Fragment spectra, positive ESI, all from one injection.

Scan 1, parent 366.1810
113.0701:9[C5H9N2O+] 146.0594:5[C9H8NO+] 148.0751:5[C9H10NO+] 158.0588:5[C10H8NO+] 176.1062:18[C11H14NO+] 177.1132:9 178.1220:21[C11H16NO+] 179.1257:3 188.1059:4[C12H14NO+] 190.1222:16[C12H16NO+] 226.1227:4 251.0808:3 251.1174:3 254.1163:5[C16H16NO2+] 268.1082:14 269.1116:3 278.0992:4 279.1125:51[C17H15N2O2+] 280.1171:13 293.1644:4 296.1031:15[C16H14N3O3+] 297.1063:3 303.1483:3 305.1638:3 321.1597:100[C20H21N2O2+] 322.1638:26 323.1689:3 366.1813:14[C21H24N3O3+ (precursor)]
Result: Composition C21H24N3O3+; not identified further. Retention 228 s.

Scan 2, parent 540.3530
135.0792:2 144.0999:2 218.1375:3 236.1487:100[C10H22NO5+] 237.1525:11 269.1899:2 313.1058:4 331.1988:14 332.2026:2 354.1896:3 486.3200:5[C29H44NO5+] 504.3323:86[C29H46NO6+] 505.3360:29 506.3386:5 520.3242:4 522.3426:43[C29H48NO7+] 523.3468:14 524.3513:3
Result: Tentative composition C29H50NO8+. Retention 228 s.

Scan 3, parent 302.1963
81.0702:3 85.0280:30[C4H5O2+] 95.0853:6[C7H11+] 137.1310:3 154.1585:31[C10H20N+] 155.1628:3 159.0435:8[C10H7O2+] 172.1691:100[C10H22NO+] 173.1723:11 177.0534:4 207.0647:12 208.0699:3 238.1805:9
Result: Ion C15H28NO5+, likely [M+H]+ of C15H27NO5; structure open. Class: Fatty Acyls. Retention 232 s.
Possible structures for C15H27NO5 [M+H]+ (probability): 2-hydroxy-5-oxo-5-(3-oxodecan-2-ylamino)pentanoic acid, CCCCCCCC(=O)C(C)NC(=O)CCC(O)C(=O)O (in silico) (0.11) | something else (0.89)

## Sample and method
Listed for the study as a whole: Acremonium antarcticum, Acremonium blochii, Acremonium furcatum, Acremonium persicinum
MS platform: impact HD
Preparation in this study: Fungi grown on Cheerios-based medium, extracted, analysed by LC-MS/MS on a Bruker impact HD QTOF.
This injection: method: LC-MS/MS, Bruker impact HD; medium: Cheerios-based medium
Dataset: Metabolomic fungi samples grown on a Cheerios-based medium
Tags: Metabolomic, fungi, Microbes, Cheerios
MassIVE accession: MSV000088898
